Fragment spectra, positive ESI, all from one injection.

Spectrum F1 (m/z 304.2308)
57.0704 20 C4H9+
61.0111 31 C2H5S+
69.0702 25 C5H9+
81.0701 26 C6H9+
83.0857 26 C6H11+
95.0857 32 C7H11+
97.1014 21 C7H13+
107.0858 18 C8H11+
109.1015 26 C8H13+
121.1016 24 C9H13+
135.1173 30 C10H15+
149.1329 14 C11H17+
180.1024 33
191.1800 47 C14H23+
209.1906 31 C14H25O+
264.1325 14
287.2042 100 C16H31O2S+
288.2074 19
ID: Ion formula C16H34NO2S+; adduct and structure open. Estimated probability 0.92. RT = 4.7 min

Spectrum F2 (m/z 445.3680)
69.0703 3
81.0701 9 C6H9+
93.0701 3
95.0857 7 C7H11+
107.0858 3
109.1015 8 C8H13+
121.1015 3
123.1171 4
135.1174 3
137.1331 3
149.0965 100 C10H13O+
150.0998 11
165.0914 4 C10H13O2+
175.1122 13 C12H15O+
189.1281 56 C13H17O+
190.1314 8
203.1436 11 C14H19O+
427.3576 4
ID: Ion formula C29H49O3+; adduct and structure open. Class: Prenol lipids. Estimated probability 1.00. RT = 4.8 min

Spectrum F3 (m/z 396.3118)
60.0813 15 C3H10N+
69.0703 8 C5H9+
81.0702 13 C6H9+
85.0287 100 C4H5O2+
95.0857 12 C7H11+
107.0859 7 C8H11+
109.1016 8 C8H13+
121.1018 6 C9H13+
135.1175 9 C10H15+
147.1175 7 C11H15+
161.1328 8 C12H17+
175.1487 6 C13H19+
215.1800 6 C16H23+
321.2584 7
339.2689 12
357.2795 39
379.3152 10
396.3116 48 C23H42NO4+ precursor
ID: Ion formula C23H42NO4+; adduct and structure open. Class: Fatty Acyls. Estimated probability 1.00. RT = 5.0 min

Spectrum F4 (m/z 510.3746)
81.0702 9 C6H9+
86.0967 5 C5H12N+
95.0858 12 C7H11+
104.1073 9 C5H14NO+
107.0859 6 C8H11+
109.1016 12 C8H13+
121.1018 6 C9H13+
133.1018 5 C10H13+
135.1175 11 C10H15+
142.0270 100 C7H5NNaO+
147.1175 14 C11H15+
149.1330 5 C11H17+
161.1329 11 C12H17+
175.1488 5 C13H19+
184.0742 26 C10H11NNaO+
185.0775 8
369.3526 19 C27H45+
370.3563 6
ID: Formula only (level 4): C31H53NOS, [M+Na]+. RT = 5.0 min

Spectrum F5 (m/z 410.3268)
81.0701 10 C6H9+
95.0856 9 C7H11+
109.1014 7 C8H13+
121.1015 7 C9H13+
135.1173 12 C10H15+
147.1173 8 C11H15+
149.1328 8 C11H17+
161.1326 9 C12H17+
175.1486 8 C13H19+
195.1387 8 C12H19O2+
215.1797 11 C16H23+
221.1538 8 C14H21O2+
243.2110 6
247.1695 7
321.2579 6 C24H33+
339.2685 12 C24H35O+
357.2792 100 C24H37O2+
358.2825 30
ID: Level 2: Deoxycholic acid | C24H40O4 | [M+NH4]+ | C1CC2C(CC(O)C3(C)C(C(C)CCC(=O)O)CCC23)C2(C)CCC(O)CC12 The spectrum does not separate it from ChenoDeoxyCholic acid (CC(CCC(=O)O)C1CCC2C3C(O)CC4CC(O)CCC4(C)C3CCC12C). RT = 4.9 min

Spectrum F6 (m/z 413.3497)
70.0656 25 C4H8N+
81.0702 10 C6H9+
95.0857 13 C7H11+
109.1016 9 C8H13+
112.0873 12 C5H10N3+
115.0871 18 C5H11N2O+
116.0711 17 C5H10NO2+
119.0861 10 C9H11+
133.0655 17 C9H9O+
149.0967 16 C10H13O+
150.1000 13
158.0927 36 C6H12N3O2+
175.1195 23 C6H15N4O2+
189.1283 10 C13H17O+
190.1315 11
354.3011 9 C21H40NO3+
396.3224 10 C22H42N3O3+
413.3492 100 C22H45N4O3+ precursor
ID: Likely formula C22H44N4O3 ([M+H]+, ion C22H45N4O3+). Estimated probability 0.97. RT = 5.1 min

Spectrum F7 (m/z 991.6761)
60.0812 5 C3H10N+
86.0965 17 C5H12N+
104.1071 60 C5H14NO+
105.1105 3
125.0001 5 C2H6O4P+
184.0738 100 C5H15NO4P+
185.0772 5
478.3295 2
496.3402 10 C24H51NO7P+
497.3435 3
ID: Ion formula C48H101N2O14P2+; adduct and structure open. Class: Glycerophospholipids. Estimated probability 0.98. RT = 5.1 min

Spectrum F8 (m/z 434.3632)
81.0701 31 C6H9+
95.0856 35 C7H11+
107.0857 21 C8H11+
109.1015 21 C8H13+
119.0859 18 C9H11+
121.1016 21 C9H13+
135.1173 24 C10H15+
147.1172 23 C11H15+
149.1328 19 C11H17+
161.1326 24 C12H17+
175.1486 28 C13H19+
189.1644 21 C14H21+
201.1645 20 C15H21+
203.1799 15 C15H23+
215.1797 23 C16H23+
243.2110 22 C18H27+
399.3260 100 C27H43O2+
400.3295 34
ID: Ion formula C27H48NO3+; adduct and structure open. Class: Steroids and steroid derivatives. Estimated probability 1.00. RT = 4.9 min.
Candidates for C27H44O3 [M+NH4]+, with the chance of each: 3-hydroxy-5-cholestenoic acid, CC(CCCC(C)C1CCC2C3CC=C4CC(O)CCC4(C)C3CCC12C)C(=O)O (30%); none of these (70%)

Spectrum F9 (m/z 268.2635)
55.0548 5 C4H7+
56.0500 11 C3H6N+
57.0704 6 C4H9+
67.0546 7 C5H7+
69.0703 9 C5H9+
71.0859 4 C5H11+
79.0545 4 C6H7+
81.0701 9 C6H9+
83.0857 8 C6H11+
93.0700 6 C7H9+
95.0856 9 C7H11+
97.1013 5 C7H13+
107.0858 4 C8H11+
109.1015 5 C8H13+
121.1016 5 C9H13+
238.2532 15 C16H32N+
250.2533 11 C17H32N+
268.2638 100 C17H34NO+ precursor
ID: Ion formula C17H34NO+; adduct and structure open. Estimated probability 1.00. RT = 4.8 min

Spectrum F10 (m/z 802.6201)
135.1173 5 C10H15+
149.1328 3
161.1326 4
175.1485 4
189.1643 3
195.1387 5 C12H19O2+
215.1797 6 C16H23+
221.1538 4 C14H21O2+
229.1953 3
243.2109 4 C18H27+
247.1695 4
321.2579 4 C24H33+
339.2686 12 C24H35O+
340.2719 3
357.2791 100 C24H37O2+
358.2825 27
375.2897 7 C24H39O3+
410.3269 4 C24H44NO4+
ID: Ion formula C48H84NO8+; adduct and structure open. Another ion of the same compound would help confirm this. Estimated probability 0.96. RT = 4.9 min

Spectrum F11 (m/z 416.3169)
81.0701 15 C6H9+
95.0857 13 C7H11+
107.0858 11 C8H11+
109.1015 11 C8H13+
119.0859 8 C9H11+
121.1016 13 C9H13+
133.1017 8 C10H13+
135.1173 24 C10H15+
147.1173 14 C11H15+
149.1328 11 C11H17+
161.1327 15 C12H17+
175.1486 11 C13H19+
195.1388 8 C12H19O2+
215.1797 12 C16H23+
221.1539 9 C14H21O2+
339.2687 12 C24H35O+
357.2793 100 C24H37O2+
358.2826 29
ID: Ion formula C26H42NO3+; adduct and structure open. Class: Steroids and steroid derivatives. Estimated probability 0.92. RT = 4.9 min

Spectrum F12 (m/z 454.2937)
57.0341 3
57.0705 15 C4H9+
62.0606 29 C2H8NO+
67.0547 3
69.0703 3
71.0859 13 C5H11+
81.0702 6 C6H9+
83.0858 6 C6H11+
85.1014 9 C6H13+
95.0857 8 C7H11+
97.1014 3
109.1016 5 C8H13+
123.1173 2
155.0108 9 C3H8O5P+
282.2797 10 C18H36NO+
313.2743 100 C19H37O3+
314.2777 24
393.2407 3
ID: [M+H]+ of LPE 16:0, C21H44NO7P (rule-based lipid annotation). Branching and the place of the chain on the backbone are not determined. RT = 5.1 min

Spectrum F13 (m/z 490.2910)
60.0812 2 C3H10N+
69.0702 2
81.0701 5 C6H9+
86.0966 18 C5H12N+
95.0856 5 C7H11+
104.1072 100 C5H14NO+
105.1105 5
107.0858 2
109.1014 4 C8H13+
146.9822 13 C2H5NaO4P+
165.0913 5
184.0739 37
187.1123 6
203.1075 4
285.2427 6 C17H33O3+
431.2173 25 C19H37NaO7P+
432.2208 6
490.2909 7 C22H46NNaO7P+ precursor
ID: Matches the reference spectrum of LPC 14:0: C22H46NO7P, ion [M+Na]+. Branching and the place of the chain on the backbone are not determined. RT = 4.8 min

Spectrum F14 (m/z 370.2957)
60.0812 13 C3H10N+
67.0546 3
69.0702 3
81.0701 4
82.0653 3
85.0286 100 C4H5O2+
86.0319 4
95.0856 4 C7H11+
109.1015 3
121.1015 3
135.1173 3
144.1023 3
149.0964 3
191.1799 3
311.2223 4
322.2743 7 C20H36NO2+
352.2849 8 C21H38NO3+
370.2955 33 C21H40NO4+ precursor
ID: Lipid: CAR 14:1 (C21H39NO4, [M+H]+). RT = 4.9 min

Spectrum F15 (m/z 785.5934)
81.0700 7 C6H9+
95.0856 6 C7H11+
121.1015 5 C9H13+
135.1172 9 C10H15+
147.1171 6 C11H15+
149.1327 6 C11H17+
161.1325 7 C12H17+
175.1485 6 C13H19+
189.1642 5 C14H21+
195.1386 7 C12H19O2+
215.1796 10 C16H23+
221.1537 6 C14H21O2+
243.2108 6 C18H27+
247.1693 5 C16H23O2+
321.2577 6 C24H33+
339.2684 13 C24H35O+
357.2790 100 C24H37O2+
358.2823 26
ID: Ion formula C48H81O8+; adduct and structure open. Class: Steroids and steroid derivatives. Estimated probability 1.00. RT = 4.9 min.
Candidates for C24H40O4 [2M+H]+, with the chance of each: Deoxycholic acid, CC(CCC(=O)O)C1CCC2C3CCC4CC(O)CCC4(C)C3CC(O)C12C (30%); ChenoDeoxyCholic acid, CC(CCC(=O)O)C1CCC2C3C(O)CC4CC(O)CCC4(C)C3CCC12C (13%); Hyodeoxycholic acid, CC(CCC(=O)O)C1CCC2C3CC(O)C4CC(O)CCC4(C)C3CCC12C (5%); CC(CCC(=O)O)C1CCC2C3CCC4CC(O)CCC4(C)C3C(O)CC12C (4%); 1beta,3alpha-Dihydroxy-5beta-cholan-24-oic Acid, CC(CCC(=O)O)C1CCC2C3CCC4CC(O)CC(O)C4(C)C3CCC12C (3%); none of these (45%)

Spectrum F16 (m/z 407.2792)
81.0701 20 C6H9+
93.0700 23 C7H9+
95.0856 71 C7H11+
107.0857 20 C8H11+
109.1015 16 C8H13+
121.1016 18 C9H13+
126.0224 18
145.1016 19 C11H13+
159.1170 18 C12H15+
213.1643 22 C16H21+
309.2579 17 C23H33+
335.2372 35 C24H31O+
353.2478 100 C24H33O2+
354.2512 29
355.2639 24
371.2584 53 C24H35O3+
372.2617 20
373.2743 19
ID: Likely formula C24H38O5 ([M+H]+, ion C24H39O5+). Class: Steroids and steroid derivatives. Estimated probability 0.96. RT = 4.9 min

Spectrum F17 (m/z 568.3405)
60.0813 7 C3H10N+
86.0966 25 C5H12N+
87.0999 1
104.1072 92 C5H14NO+
105.1106 5
125.0003 9 C2H6O4P+
184.0741 100 C5H15NO4P+
185.0774 5
550.3315 2
568.3408 4 C30H51NO7P+ precursor
ID: LPC 22:6, C30H50NO7P, [M+H]+; lysophosphatidylcholine by its class-specific fragments. The chain is known only by its carbons and double bonds. RT = 5.0 min

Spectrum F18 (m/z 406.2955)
126.0223 24
145.1016 18 C11H13+
147.1172 34 C11H15+
161.1326 7 C12H17+
199.1488 6 C15H19+
213.1643 6 C16H21+
307.2422 9 C23H31+
309.2579 18 C23H33+
325.2529 67 C23H33O+
326.2562 20
335.2372 8 C24H31O+
353.2477 21 C24H33O2+
355.2635 25
371.2584 100 C24H35O3+
372.2617 29
373.2743 19
389.2689 18 C24H37O4+
390.2711 7
ID: Ion formula C24H40NO4+; adduct and structure open. Class: Steroids and steroid derivatives. Estimated probability 1.00. RT = 4.8 min

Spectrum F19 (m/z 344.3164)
57.0704 3
60.0449 100 C2H6NO+
67.0546 13 C5H7+
69.0703 4
71.0859 3
81.0701 5 C6H9+
83.0857 3
95.0857 5 C7H11+
137.0604 5
203.1075 5
277.1802 7
278.2845 7 C19H36N+
290.2844 3
306.2798 3
308.2952 26 C20H38NO+
309.2986 7
326.3058 5 C20H40NO2+
344.3164 24 C20H42NO3+ precursor
ID: Likely formula C20H41NO3 ([M+H]+, ion C20H42NO3+). Estimated probability 0.95. RT = 5.0 min

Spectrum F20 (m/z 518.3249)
60.0813 6 C3H10N+
81.0701 1
86.0966 21 C5H12N+
87.0999 1
93.0700 1
95.0856 1
104.1071 88 C5H14NO+
105.1105 6
125.0002 8 C2H6O4P+
146.9822 2
184.0739 100 C5H15NO4P+
185.0773 6
252.2687 1
264.2689 4
458.2363 2
459.2387 1
500.3139 3
518.3252 6 C26H49NO7P+ precursor
ID: Lipid: LPC 18:3 (C26H48NO7P, [M+H]+). RT = 4.9 min

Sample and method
Organism or sample type: Mus musculus
Instrument: Q-Exactive
Material: feces
Data set: assorted dataset
Keywords: hypoxia atherosclerosis sleep apnea
Accession: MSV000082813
